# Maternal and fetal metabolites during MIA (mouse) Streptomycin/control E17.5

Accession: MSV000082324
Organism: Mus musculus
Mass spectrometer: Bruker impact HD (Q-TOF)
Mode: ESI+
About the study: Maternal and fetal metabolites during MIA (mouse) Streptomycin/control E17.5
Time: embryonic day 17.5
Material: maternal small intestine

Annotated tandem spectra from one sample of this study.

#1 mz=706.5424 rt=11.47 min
strong (>30%): 184.074 [C5H15NO4P+]
medium (5-30%): 125.001 706.543 [C38H77NO8P+ (precursor)]
weak (<5%): 185.078
Call: Lipid: PC 30:0 (C38H76NO8P, [M+H]+).

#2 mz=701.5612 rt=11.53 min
strong (>30%): 184.074 [C5H15NO4P+]
medium (5-30%): 698.456 698.955 699.454 701.561 [C39H78N2O6P+ (precursor)]
Call: Level 3: SM 34:2;O2 | C39H77N2O6P | [M+H]+. Only the total of carbons and double bonds is known.

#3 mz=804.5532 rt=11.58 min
strong (>30%): 184.073 [C5H15NO4P+] 804.551 [C46H79NO8P+ (precursor)]
medium (5-30%): 86.096 [C5H12N+] 146.983 621.484 [C34H70O7P+] 622.486 745.482 [C43H70O8P+ loss of C3H9N] 746.491 802.510
weak (<5%): 802.664
Call: [M+H]+ of PC 38:7, C46H78NO8P.

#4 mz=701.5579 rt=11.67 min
strong (>30%): 184.074 [C5H15NO4P+] 698.452
medium (5-30%): 698.958 699.456 699.962 701.559 [C39H78N2O6P+ (precursor)]
weak (<5%): 185.080 675.946
Call: Level 3: SM 34:2;O2 | C39H77N2O6P | [M+H]+. Only the total of carbons and double bonds is known.

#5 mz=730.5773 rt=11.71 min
strong (>30%): 184.074 [C5H15NO4P+]
medium (5-30%): 185.079 589.557 [C39H73O3+] 590.556 730.574 [C41H81NO7P+ (precursor)]
Call: Ion formula C41H81NO7P+; adduct and structure open. Likely class: Glycerophospholipids.

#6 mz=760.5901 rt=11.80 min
strong (>30%): 184.074 [C5H15NO4P+]
medium (5-30%): 185.076 758.572 760.583 [C42H83NO8P+ (precursor)]
Call: Level 3: PC 34:1 | C42H82NO8P | [M+H]+. Only the total of carbons and double bonds is known.

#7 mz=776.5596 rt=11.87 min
strong (>30%): 184.073 [C5H15NO4P+]
medium (5-30%): 185.078 385.276 [C25H37O3+] 392.290 772.578 776.564 [C45H79NO7P+ (precursor)]
weak (<5%): 125.001 [C2H6O4P+] 131.086 [C10H11+] 386.269 635.543 [C43H71O3+] 636.537 [C42H70NO3+]
Call: Ion formula C45H79NO7P+; adduct and structure open. Likely class: Glycerophospholipids.

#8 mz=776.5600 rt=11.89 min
strong (>30%): 184.074 [C5H15NO4P+] 385.276 [C25H37O3+]
medium (5-30%): 386.279 392.296 [C27H38NO+] 635.548 776.558 [C45H79NO7P+ (precursor)]
weak (<5%): 124.999 [C2H6O4P+] 185.078 508.289 773.594
Call: Ion formula C45H79NO7P+; adduct and structure open. Likely class: Glycerophospholipids.

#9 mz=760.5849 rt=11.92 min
strong (>30%): 184.074 [C5H15NO4P+] 760.586 [C42H83NO8P+ (precursor)]
medium (5-30%): 185.076 758.567
Call: phosphatidylcholine; PC 34:1; C42H82NO8P; [M+H]+. Sum composition; the individual chains are not resolved.

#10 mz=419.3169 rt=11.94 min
strong (>30%): 85.102 [C6H13+] 127.148 [C9H19+] 149.023 [C8H5O3+]
medium (5-30%): 80.893 125.001 140.984 167.001 167.032 171.032 185.009 275.162 277.185 293.183 294.176
Call: Ion formula C26H43O4+; adduct and structure open. Likely class: Benzene and substituted derivatives.
Candidates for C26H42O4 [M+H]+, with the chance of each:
- Diisononyl phthalate, CC(C)CCCCCCOC(=O)c1ccccc1C(=O)OCCCCCCC(C)C 0.26
- bis(4,5-dimethylheptyl) benzene-1,2-dicarboxylate, CCC(C)C(C)CCCOC(=O)c1ccccc1C(=O)OCCCC(C)C(C)CC 0.06
- Octyl decyl phthalate, CCCCCCCCCCOC(=O)c1ccccc1C(=O)OCCCCCCCC 0.05
- Bis(3,5,5-trimethylhexyl) phthalate, CC(CCOC(=O)c1ccccc1C(=O)OCCC(C)CC(C)(C)C)CC(C)(C)C 0.05
- bis(3,4,4-trimethylhexyl) benzene-1,2-dicarboxylate, CCC(C)(C)C(C)CCOC(=O)c1ccccc1C(=O)OCCC(C)C(C)(C)CC 0.04
- not listed 0.54

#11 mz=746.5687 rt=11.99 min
strong (>30%): 184.074 [C5H15NO4P+] 603.536 [C39H71O4+] 605.551 [C39H73O4+] 606.556 744.574 746.570 [C41H81NO8P+ (precursor)]
medium (5-30%): 87.044 [C4H7O2+] 308.296 [C20H38NO+] 560.503 [C36H66NO3+] 568.533 [C35H70NO4+] 586.540 [C35H72NO5+] 587.542 [C39H71O3+] 604.543 [C35H75NO4P+] 743.556
Call: Ion formula C41H81NO8P+; adduct and structure open. Likely class: Glycerophospholipids.

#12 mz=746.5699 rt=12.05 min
strong (>30%): 87.044 [C4H7O2+] 184.073 [C5H15NO4P+] 603.538 [C39H71O4+] 605.551 [C39H73O4+] 744.555 746.565 [C41H81NO8P+ (precursor)]
medium (5-30%): 200.121 229.144 [C12H21O4+] 258.169 308.296 [C20H38NO+] 604.541 [C35H75NO4P+] 606.561 [C35H77NO4P+] 607.563 743.560
Call: Ion formula C41H81NO8P+; adduct and structure open. Likely class: Glycerophospholipids.

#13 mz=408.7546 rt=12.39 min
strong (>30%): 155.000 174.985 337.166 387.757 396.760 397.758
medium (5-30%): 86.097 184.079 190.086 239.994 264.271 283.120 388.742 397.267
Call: Unknown.

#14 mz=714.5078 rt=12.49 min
strong (>30%): 184.074 [C5H15NO4P+] 573.487 [C37H65O4+] 574.489 714.510 [C39H73NO8P+ (precursor)]
medium (5-30%): 81.071 [C6H9+] 87.044 [C4H7O2+] 135.115 187.147 239.241 282.279 [C18H36NO+] 304.264 [C20H34NO+] 575.505 [C37H67O4+] 577.512 578.530
Call: Ion formula C39H73NO8P+; adduct and structure open. Likely class: Glycerophospholipids.

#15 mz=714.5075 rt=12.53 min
strong (>30%): 184.074 [C5H15NO4P+] 573.491 [C37H65O4+] 574.499 [C33H69NO4P+] 577.519 [C37H69O4+] 714.508 [C39H73NO8P+ (precursor)]
medium (5-30%): 99.119 124.999 [C2H6O4P+] 239.239 261.225 313.272 317.248 [C21H33O2+] 575.486 711.436 712.596
Call: Level 4: C39H73NO8P+.

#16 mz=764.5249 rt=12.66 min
strong (>30%): 184.074 [C5H15NO4P+] 761.589
medium (5-30%): 185.077 623.504 [C41H67O4+] 760.586 762.596 764.521 [C43H75NO8P+ (precursor)]
weak (<5%): 624.505
Call: Ion formula C43H75NO8P+; adduct and structure open. Likely class: Glycerophospholipids.

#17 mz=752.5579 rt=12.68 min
strong (>30%): 184.075 [C5H15NO4P+] 361.274 [C23H37O3+]
medium (5-30%): 203.178 362.280 388.268 392.295 [C27H38NO+] 484.286 611.537 749.534 752.560 [C43H79NO7P+ (precursor)]
weak (<5%): 119.088
Call: Ion formula C43H79NO7P+; adduct and structure open. Likely class: Glycerophospholipids.

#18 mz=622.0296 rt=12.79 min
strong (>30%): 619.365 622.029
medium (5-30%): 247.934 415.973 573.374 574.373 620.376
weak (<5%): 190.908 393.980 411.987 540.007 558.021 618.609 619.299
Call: Not annotated.

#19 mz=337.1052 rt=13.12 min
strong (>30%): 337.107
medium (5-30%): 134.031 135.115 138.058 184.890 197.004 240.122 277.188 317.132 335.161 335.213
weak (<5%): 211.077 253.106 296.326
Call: Not annotated.

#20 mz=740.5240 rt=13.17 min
strong (>30%): 599.502 [C39H67O4+] 740.524 [C41H75NO8P+ (precursor)]
medium (5-30%): 87.042 145.104 313.272 314.278 600.509 [C35H71NO4P+] 603.537 [C39H71O4+] 604.547 736.462 737.473 738.507
weak (<5%): 91.055 117.092 [C6H13O2+]
Call: Fragments are those of a phosphatidylethanolamine. Mass fits PE 36:4, C41H74NO8P, as [M+H]+. Sum composition; the individual chains are not resolved.

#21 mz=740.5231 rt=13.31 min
strong (>30%): 313.275 [C19H37O3+] 599.505 [C39H67O4+] 600.508 740.523 [C41H75NO8P+ (precursor)]
medium (5-30%): 601.515 603.530 737.506
weak (<5%): 203.179 [C15H23+] 239.242 314.274
Call: Fragments are those of a phosphatidylethanolamine. Mass fits PE 36:4, C41H74NO8P, as [M+H]+.

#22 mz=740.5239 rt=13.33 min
strong (>30%): 599.503 [C39H67O4+] 600.508 740.521
medium (5-30%): 203.180 [C15H23+] 313.274 [C19H37O3+] 601.503 603.533 [C39H71O4+]
weak (<5%): 87.043 [C4H7O2+] 239.240
Call: [M+H]+ of PE 36:4, C41H74NO8P (rule-based lipid annotation).

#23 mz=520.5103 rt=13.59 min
strong (>30%): 264.269 [C18H34N+] 520.509 [C34H66NO2+ (precursor)]
medium (5-30%): 252.267 264.230 265.274 282.280 [C18H36NO+] 502.500 [C34H64NO+ loss of H2O] 517.335
Call: Ion formula C34H66NO2+; adduct and structure open. This ion alone may not settle the call.

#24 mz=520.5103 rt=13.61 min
strong (>30%): 264.269 [C18H34N+] 520.509 [C34H66NO2+ (precursor)]
medium (5-30%): 252.271 265.271 282.279 [C18H36NO+] 502.500 [C34H64NO+ loss of H2O]
weak (<5%): 517.331
Call: Ion formula C34H66NO2+; adduct and structure open. Likely class: Sphingolipids.

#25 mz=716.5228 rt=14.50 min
strong (>30%): 575.504 [C37H67O4+] 576.509 716.522 [C39H75NO8P+ (precursor)]
medium (5-30%): 184.075 [C12H10NO+] 239.234 713.505
weak (<5%): 87.044 [C4H7O2+] 117.091 [C6H13O2+] 158.962 226.950 306.282 577.517 [C37H69O4+] 674.738
Call: Ion formula C39H75NO8P+; adduct and structure open. Likely class: Glycerophospholipids.

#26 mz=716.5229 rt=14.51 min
strong (>30%): 575.506 [C37H67O4+] 576.505 716.525 [C39H75NO8P+ (precursor)]
medium (5-30%): 575.430 576.461 [C35H62NO5+] 577.514 713.559 714.558
weak (<5%): 87.043 184.072 239.232 313.264
Call: Level 3: PE 34:2 | C39H74NO8P | [M+H]+. Only the total of carbons and double bonds is known.

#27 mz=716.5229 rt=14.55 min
strong (>30%): 575.504 [C37H67O4+] 576.505 716.521 [C39H75NO8P+ (precursor)]
medium (5-30%): 184.075 577.509
Call: Ion formula C39H75NO8P+; adduct and structure open. Likely class: Glycerophospholipids.

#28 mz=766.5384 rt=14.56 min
strong (>30%): 101.071 625.522 [C41H69O4+] 626.522 764.518 766.542 [C43H77NO8P+ (precursor)]
medium (5-30%): 120.965 185.078 339.296 341.308 [C24H39N+•] 627.531 629.547 721.480 [C41H70O8P+ loss of C2H7N] 762.506 763.504
Call: Ion formula C43H77NO8P+; adduct and structure open. Likely class: Glycerophospholipids.

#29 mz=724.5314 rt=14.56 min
strong (>30%): 361.276 [C23H37O3+] 583.512 [C39H67O3+] 724.521 [C41H75NO7P+ (precursor)]
medium (5-30%): 121.100 123.119 184.074 [C5H15NO4P+] 279.267 364.258 420.886 484.282 [C25H43NO6P+] 485.281 587.524 685.434 706.478
Call: Ion formula C41H75NO7P+; adduct and structure open. Likely class: Glycerophospholipids.

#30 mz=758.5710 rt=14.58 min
strong (>30%): 184.073 [C5H15NO4P+]
medium (5-30%): 125.001 [C2H6O4P+] 756.499 756.992 758.568 [C42H81NO8P+ (precursor)]
weak (<5%): 185.077
Call: phosphatidylcholine; PC 34:2; C42H80NO8P; [M+H]+. Only the total of carbons and double bonds is known.

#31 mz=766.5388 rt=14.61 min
strong (>30%): 625.522 [C41H69O4+] 626.521 764.520 766.539 [C43H77NO8P+ (precursor)]
medium (5-30%): 101.073 120.967 164.008 184.075 226.951 341.309 [C24H39N+•] 601.517 [C39H69O4+] 623.502 624.508 763.518
Call: Ion formula C43H77NO8P+; adduct and structure open. Likely class: Glycerophospholipids.

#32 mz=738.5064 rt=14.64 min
strong (>30%): 164.011 184.073 601.520 738.508 [C39H74NNaO8P+ (precursor)]
medium (5-30%): 120.968 226.955 575.503 576.509 597.479 599.500 [C37H68NaO4+] 602.529 [C35H73NO4P+] 695.472 734.574 735.573
Call: Ion formula C39H74NNaO8P+; adduct and structure open. Likely class: Glycerophospholipids.
